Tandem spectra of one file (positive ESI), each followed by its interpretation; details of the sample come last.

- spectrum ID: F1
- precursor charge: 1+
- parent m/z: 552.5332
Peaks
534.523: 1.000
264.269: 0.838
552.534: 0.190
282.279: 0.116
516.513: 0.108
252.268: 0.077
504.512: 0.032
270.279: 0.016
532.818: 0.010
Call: Level 3: Cer 18:1;O2/17:0 | C35H69NO3 | [M+H]+. Elutes at 7.1 min.
Peak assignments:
252.268 C17H34N+
264.269 C18H34N+
282.279 C18H36NO+
516.513 C35H66NO+ loss of 2 H2O
534.523 C35H68NO2+ loss of H2O
552.534 C35H70NO3+ precursor

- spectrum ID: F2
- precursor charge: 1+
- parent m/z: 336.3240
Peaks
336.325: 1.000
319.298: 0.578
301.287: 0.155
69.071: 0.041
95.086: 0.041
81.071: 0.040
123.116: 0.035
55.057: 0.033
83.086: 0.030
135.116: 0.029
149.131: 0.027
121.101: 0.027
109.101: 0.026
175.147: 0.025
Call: Composition C22H42NO+; not identified further. Elutes at 3.8 min.
Peak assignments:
81.071 C6H9+
83.086 C6H11+
95.086 C7H11+
109.101 C8H13+
121.101 C9H13+
123.116 C9H15+
135.116 C10H15+
301.287 C22H37+ loss of H2O + NH3
319.298 C22H39O+ loss of NH3
336.325 C22H42NO+ precursor

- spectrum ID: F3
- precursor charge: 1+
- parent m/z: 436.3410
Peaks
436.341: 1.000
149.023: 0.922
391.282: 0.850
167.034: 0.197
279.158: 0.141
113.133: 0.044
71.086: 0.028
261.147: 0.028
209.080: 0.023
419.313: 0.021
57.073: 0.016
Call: Likely formula C26H42O4 ([M+NH4]+, ion C26H46NO4+). Likely class: Benzene and substituted derivatives. Elutes at 6.7 min.
Peak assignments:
113.133 C8H17+
149.023 C8H5O3+
167.034 C8H7O4+
279.158 C16H23O4+
391.282 C24H39O4+ loss of C2H7N
436.341 C26H46NO4+ precursor

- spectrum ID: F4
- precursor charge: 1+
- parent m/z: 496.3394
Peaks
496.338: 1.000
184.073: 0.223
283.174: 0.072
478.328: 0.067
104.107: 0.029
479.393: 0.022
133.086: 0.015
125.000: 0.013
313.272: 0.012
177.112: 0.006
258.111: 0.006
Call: Lipid: LPC 16:0 (C24H50NO7P, [M+H]+). Branching and the place of the chain on the backbone are not determined. Elutes at 1.7 min.
Peak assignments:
104.107 C5H14NO+
125.000 C2H6O4P+
184.073 C5H15NO4P+
313.272 C19H37O3+
478.328 C24H49NO6P+ loss of H2O
496.338 C24H51NO7P+ precursor

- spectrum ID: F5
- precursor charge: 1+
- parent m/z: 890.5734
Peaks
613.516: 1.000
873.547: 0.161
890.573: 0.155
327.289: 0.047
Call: Likely formula C46H81O13P ([M+NH4]+, ion C46H85NO13P+). Likely class: Glycerophospholipids. Elutes at 5.5 min.
Peak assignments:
327.289 C20H39O3+
613.516 C40H69O4+
873.547 C46H82O13P+ loss of NH3
890.573 C46H85NO13P+ precursor

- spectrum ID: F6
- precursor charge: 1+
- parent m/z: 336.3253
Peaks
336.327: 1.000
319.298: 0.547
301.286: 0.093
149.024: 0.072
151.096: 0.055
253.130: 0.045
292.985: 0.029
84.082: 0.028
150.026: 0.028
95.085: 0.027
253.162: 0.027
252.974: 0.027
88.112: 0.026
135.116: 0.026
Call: Composition C22H42NO+; not identified further. Elutes at 2.8 min.
Peak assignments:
88.112 C5H14N+
95.085 C7H11+
135.116 C10H15+
319.298 C22H39O+ loss of NH3
336.327 C22H42NO+ precursor

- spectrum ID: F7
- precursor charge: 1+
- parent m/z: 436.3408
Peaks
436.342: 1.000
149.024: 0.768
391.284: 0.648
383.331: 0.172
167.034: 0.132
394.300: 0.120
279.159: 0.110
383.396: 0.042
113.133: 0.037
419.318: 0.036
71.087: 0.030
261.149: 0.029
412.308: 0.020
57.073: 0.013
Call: Likely formula C26H42O4 ([M+NH4]+, ion C26H46NO4+). Likely class: Benzene and substituted derivatives. Elutes at 4.7 min.
Peak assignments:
113.133 C8H17+
149.024 C8H5O3+
167.034 C8H7O4+
279.159 C16H23O4+
391.284 C24H39O4+ loss of C2H7N
436.342 C26H46NO4+ precursor

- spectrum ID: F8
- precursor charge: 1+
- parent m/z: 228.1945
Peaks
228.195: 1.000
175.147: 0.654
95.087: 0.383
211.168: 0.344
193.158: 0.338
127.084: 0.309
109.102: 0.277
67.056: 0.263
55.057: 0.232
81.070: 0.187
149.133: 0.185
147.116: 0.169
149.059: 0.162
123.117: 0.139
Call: Composition C13H26NO2+; not identified further. Likely class: Fatty Acyls. Elutes at 3.1 min.
Peak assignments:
81.070 C6H9+
109.102 C8H13+
123.117 C9H15+
147.116 C11H15+ loss of C2H11NO2
149.133 C11H17+ loss of C2H9NO2
175.147 C13H19+ loss of 2 H2O + NH3
193.158 C13H21O+ loss of H2O + NH3
211.168 C13H23O2+ loss of NH3
228.195 C13H26NO2+ precursor

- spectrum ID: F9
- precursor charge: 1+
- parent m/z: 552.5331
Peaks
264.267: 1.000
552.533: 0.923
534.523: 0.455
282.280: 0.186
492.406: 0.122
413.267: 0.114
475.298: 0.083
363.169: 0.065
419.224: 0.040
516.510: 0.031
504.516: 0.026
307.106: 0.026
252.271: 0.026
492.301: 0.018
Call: Level 3: Cer 18:1;O2/17:0 | C35H69NO3 | [M+H]+. Double-bond positions are not determined. Elutes at 7.9 min.
Peak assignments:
264.267 C18H34N+
282.280 C18H36NO+
534.523 C35H68NO2+ loss of H2O
552.533 C35H70NO3+ precursor

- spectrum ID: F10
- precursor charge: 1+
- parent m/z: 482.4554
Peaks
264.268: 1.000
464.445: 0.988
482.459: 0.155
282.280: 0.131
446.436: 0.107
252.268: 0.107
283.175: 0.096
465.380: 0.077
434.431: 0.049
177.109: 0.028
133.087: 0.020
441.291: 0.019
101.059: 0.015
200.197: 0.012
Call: Level 3: Cer 18:1;O2/12:0 | C30H59NO3 | [M+H]+. Elutes at 5.6 min.
Peak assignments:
252.268 C17H34N+
264.268 C18H34N+
282.280 C18H36NO+
446.436 C30H56NO+ loss of 2 H2O
464.445 C30H58NO2+ loss of H2O
482.459 C30H60NO3+ precursor

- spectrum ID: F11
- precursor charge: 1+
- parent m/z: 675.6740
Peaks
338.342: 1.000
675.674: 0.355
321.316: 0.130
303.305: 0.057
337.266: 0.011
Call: Composition C44H87N2O2+; not identified further. Likely class: Fatty Acyls. Elutes at 4.5 min.
Peak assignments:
303.305 C22H39+
321.316 C22H41O+
338.342 C22H44NO+
675.674 C44H87N2O2+ precursor

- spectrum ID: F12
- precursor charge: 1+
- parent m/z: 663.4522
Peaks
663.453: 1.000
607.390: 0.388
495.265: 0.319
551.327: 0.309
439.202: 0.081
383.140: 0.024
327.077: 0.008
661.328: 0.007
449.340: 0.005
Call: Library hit: Tris(2,4-di-tert-butylphenyl)phosphate; C42H63O4P; [M+H]+; CC(C)(C)c1ccc(OP(=O)(Oc2ccc(C(C)(C)C)cc2C(C)(C)C)Oc2ccc(C(C)(C)C)cc2C(C)(C)C)c(C(C)(C)C)c1. (Organic acids and derivatives / Organic phosphoric acids and derivatives). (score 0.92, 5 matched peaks). Elutes at 7.7 min.
Peak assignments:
383.140 C22H24O4P+
439.202 C26H32O4P+
495.265 C30H40O4P+
551.327 C34H48O4P+
607.390 C38H56O4P+ loss of C4H8
663.453 C42H64O4P+ precursor

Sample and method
Run details: run type: standard; material: lipid standards
Title: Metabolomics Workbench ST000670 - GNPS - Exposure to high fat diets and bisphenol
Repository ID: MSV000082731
